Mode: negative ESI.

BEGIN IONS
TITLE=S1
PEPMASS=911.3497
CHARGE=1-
117.0194 2
202.0788 3
267.1750 3
311.1650 4
355.1547 5 C21H23O5-
367.1910 11 C23H27O4-
411.1808 13 C24H27O6-
455.1708 100 C25H27O8-
456.1738 7
911.3492 26 precursor
END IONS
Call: Composition C50H55O16-; not identified further. (p = 0.93).

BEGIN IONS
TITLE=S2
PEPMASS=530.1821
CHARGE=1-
72.9932 18 C2HO3-
75.0089 27 C2H3O3-
175.0278 53 C9H5NO3-•
175.0767 10 C11H11O2-
176.0355 16 C9H6NO3-
202.0788 11
238.0514 10 C14H8NO3-
334.1093 41 C20H16NO4-
351.1115 43 C20H17NO5-•
352.1188 11 C20H18NO5-
366.1353 100 C21H20NO5-
471.1700 10 C28H25NO6-•
486.1933 41 C29H28NO6- (loss of CO2)
END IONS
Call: Likely formula C30H29NO8 ([M-H]-, ion C30H28NO8-). (p = 0.95).

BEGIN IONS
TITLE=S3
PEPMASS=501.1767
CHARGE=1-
117.0196 9 C4H5O4-
135.0821 4 C9H11O-
161.0973 5 C11H13O-
189.1288 4 C13H17O-
202.0788 14
254.0586 17
267.1760 5 C19H23O-
311.1654 9 C20H23O3-
355.1551 15 C21H23O5-
361.0722 5
367.1917 36 C23H27O4-
411.1817 38 C24H27O6- (loss of C2H2O4)
455.1716 100 C25H27O8- (loss of CH2O2)
456.1737 4
END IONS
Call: [M+HCOO]- of C25H28O8. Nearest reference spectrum Dehydroaustinol, C=C1C2(C=CC(=O)OC2(C)C)CCC2(C)C13OC14C(=O)OC(C)(C(=C)C12C(=O)OC4C)C3O; the fit is partial, so an isomer is as likely.

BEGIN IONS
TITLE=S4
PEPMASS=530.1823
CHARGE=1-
72.9932 18 C2HO3-
75.0089 34 C2H3O3-
175.0276 47 C9H5NO3-•
176.0353 14 C9H6NO3-
202.0788 17
273.0407 19 C14H9O6-
334.1089 37 C20H16NO4-
351.1110 40 C20H17NO5-•
366.1348 100 C21H20NO5-
486.1926 46 C29H28NO6- (loss of CO2)
END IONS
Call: Likely formula C30H29NO8 ([M-H]-, ion C30H28NO8-). (p = 0.93).

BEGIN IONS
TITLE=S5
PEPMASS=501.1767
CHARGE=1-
202.0788 20
355.1547 6 C21H23O5-
367.1922 12 C23H27O4-
411.1812 15 C24H27O6- (loss of C2H2O4)
455.1710 100 C25H27O8- (loss of CH2O2)
456.1741 4
501.1762 54 precursor
END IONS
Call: Composition C26H29O10-; not identified further. (p = 1.00).

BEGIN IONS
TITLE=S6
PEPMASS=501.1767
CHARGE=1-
117.0198 7 C4H5O4-
161.0972 4 C11H13O-
202.0788 65
203.0822 9
235.1136 3
267.1754 4
311.1662 8 C20H23O3-
355.1537 11
367.1908 21 C23H27O4-
411.1814 30 C24H27O6- (loss of C2H2O4)
455.0888 4
455.1713 100 C25H27O8- (loss of CH2O2)
456.1759 7
501.1768 4 precursor
END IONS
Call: Composition C26H29O10-; not identified further. (p = 1.00).

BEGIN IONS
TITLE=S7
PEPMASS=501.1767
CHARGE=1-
117.0194 3 C4H5O4-
254.0587 3
267.1751 3
311.1654 4 C20H23O3-
355.1550 5 C21H23O5-
367.1915 12 C23H27O4-
411.1812 13 C24H27O6- (loss of C2H2O4)
455.1716 100 C25H27O8- (loss of CH2O2)
456.1744 4
501.1783 55 precursor
END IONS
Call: Tentative: Dehydroaustinol (C25H28O8, [M+HCOO]-), C=C1C2(C=CC(=O)OC2(C)C)CCC2(C)C13OC14C(=O)OC(C)(C(=C)C12C(=O)OC4C)C3O, or a close isomer. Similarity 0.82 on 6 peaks.

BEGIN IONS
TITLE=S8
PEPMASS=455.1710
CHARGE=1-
117.0194 9 C4H5O4-
179.0711 2 C10H11O3-
202.0788 3
233.1186 3 C14H17O3-
265.1600 2 C19H21O-
267.1752 7 C19H23O-
305.1912 3 C22H25O-
309.1497 3 C20H21O3-
311.1654 14 C20H23O3-
323.2020 5 C22H27O2-
355.1549 18 C21H23O5-
367.1915 41 C23H27O4- (loss of C2O4)
411.1812 36 C24H27O6- (loss of CO2)
455.1713 100 precursor
END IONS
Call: Composition C25H27O8-; not identified further. (p = 1.00).

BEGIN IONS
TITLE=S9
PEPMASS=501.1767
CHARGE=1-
202.0788 34
367.1911 29 C23H27O4-
411.1807 31 C24H27O6- (loss of C2H2O4)
455.1713 100 C25H27O8- (loss of CH2O2)
END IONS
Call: Composition C26H29O10-; not identified further. (p = 1.00).

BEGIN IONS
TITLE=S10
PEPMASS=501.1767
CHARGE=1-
117.0196 2 C4H5O4-
202.0788 19
203.0831 3
267.1757 2
311.1667 3
355.1541 4
367.1919 11 C23H27O4-
411.1816 12 C24H27O6- (loss of C2H2O4)
455.1713 100 C25H27O8- (loss of CH2O2)
456.1768 4
501.1767 57 precursor
END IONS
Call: C25H28O8, [M+HCOO]-: Dehydroaustinol or an isomer (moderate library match). C123OC45C(=C)C6(C=CC(=O)OC6(C)C)CCC4(C)C1(C(=C)C(C)(OC2=O)C5O)C(=O)OC3C. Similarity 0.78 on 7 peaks.

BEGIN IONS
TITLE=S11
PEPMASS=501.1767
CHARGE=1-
117.0199 3 C4H5O4-
202.0788 22
203.0816 4
311.1657 3 C20H23O3-
355.1558 4 C21H23O5-
367.1916 10 C23H27O4-
411.1812 13 C24H27O6- (loss of C2H2O4)
455.1713 100 C25H27O8- (loss of CH2O2)
456.1738 5
501.1770 62 precursor
END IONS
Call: Tentative: Dehydroaustinol (C25H28O8, [M+HCOO]-), C=C1C2(C=CC(=O)OC2(C)C)CCC2(C)C13OC14C(=O)OC(C)(C(=C)C12C(=O)OC4C)C3O, or a close isomer. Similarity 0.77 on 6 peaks.

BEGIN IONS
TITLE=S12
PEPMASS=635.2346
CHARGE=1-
71.0139 100 C3H3O2-
89.0245 82 C3H5O3-
101.0246 52 C4H5O3-
179.0563 38 C6H11O6-
202.0788 56
END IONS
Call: Best formula C31H40O14 as [M-H]-; not identified further.

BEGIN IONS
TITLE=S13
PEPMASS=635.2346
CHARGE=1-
71.0139 41 C3H3O2-
89.0245 72 C3H5O3-
101.0245 41 C4H5O3-
119.0351 25 C4H7O4-
179.0561 100 C6H11O6-
202.0788 32
END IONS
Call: Ion formula probably C31H39O14-. (p = 0.58).

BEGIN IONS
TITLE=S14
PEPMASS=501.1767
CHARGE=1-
202.0788 20
367.1917 12 C23H27O4-
411.1812 14 C24H27O6- (loss of C2H2O4)
455.1713 100 C25H27O8- (loss of CH2O2)
501.1772 54 precursor
END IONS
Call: Composition C26H29O10-; not identified further. (p = 1.00).

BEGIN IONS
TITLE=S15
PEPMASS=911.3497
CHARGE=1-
117.0194 2
202.0788 2
267.1748 3
311.1650 4
355.1545 4 C21H23O5-
367.1909 11 C23H27O4-
411.1806 13 C24H27O6-
455.1708 100 C25H27O8-
456.1739 7
911.3491 23 precursor
END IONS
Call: Composition C50H55O16-; not identified further. (p = 0.93).

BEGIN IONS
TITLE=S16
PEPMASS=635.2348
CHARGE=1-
71.0139 39 C3H3O2-
89.0244 63 C3H5O3-
101.0245 35 C4H5O3-
119.0351 24 C4H7O4-
179.0561 100 C6H11O6-
202.0788 32
END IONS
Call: Ion formula probably C31H39O14-. (p = 0.58).

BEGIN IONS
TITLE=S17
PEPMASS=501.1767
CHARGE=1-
117.0194 3 C4H5O4-
267.1751 3
311.1653 4 C20H23O3-
355.1550 6 C21H23O5-
367.1916 14 C23H27O4-
411.1813 16 C24H27O6- (loss of C2H2O4)
455.1719 100 C25H27O8- (loss of CH2O2)
456.1746 5
501.1777 45 precursor
END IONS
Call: C25H28O8, [M+HCOO]-: Dehydroaustinol or an isomer (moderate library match). C1(=O)OC2(C)C(=C)C34C(=O)OC(C)C13OC1(C(=C)C3(C=CC(=O)OC3(C)C)CCC14C)C2O. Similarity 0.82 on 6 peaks.

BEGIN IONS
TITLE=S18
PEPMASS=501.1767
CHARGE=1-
117.0196 3 C4H5O4-
202.0788 11
267.1752 3
311.1659 4 C20H23O3-
355.1549 5 C21H23O5-
367.1918 11 C23H27O4-
411.1809 13 C24H27O6- (loss of C2H2O4)
455.1710 100 C25H27O8- (loss of CH2O2)
456.1737 6
501.1765 56 precursor
END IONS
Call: [M+HCOO]- of C25H28O8. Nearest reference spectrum Dehydroaustinol, C=C1C2(C=CC(=O)OC2(C)C)CCC2(C)C13OC14C(=O)OC(C)(C(=C)C12C(=O)OC4C)C3O; the fit is partial, so an isomer is as likely. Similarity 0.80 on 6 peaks.

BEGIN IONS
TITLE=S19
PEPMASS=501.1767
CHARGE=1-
202.0788 12
367.1911 13 C23H27O4-
411.1805 15 C24H27O6- (loss of C2H2O4)
455.1706 100 C25H27O8- (loss of CH2O2)
501.1764 50 precursor
END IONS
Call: Composition C26H29O10-; not identified further. (p = 1.00).

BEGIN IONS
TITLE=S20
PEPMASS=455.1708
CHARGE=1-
117.0194 8 C4H5O4-
202.0788 3
233.1184 2 C14H17O3-
265.1595 2 C19H21O-
267.1751 6 C19H23O-
305.1912 3 C22H25O-
308.1785 2
309.1492 3 C20H21O3-
311.1652 13 C20H23O3-
323.2023 4 C22H27O2-
355.1548 15 C21H23O5-
367.1913 37 C23H27O4- (loss of C2O4)
411.1811 33 C24H27O6- (loss of CO2)
455.1712 100 precursor
END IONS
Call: Composition C25H27O8-; not identified further. (p = 1.00).
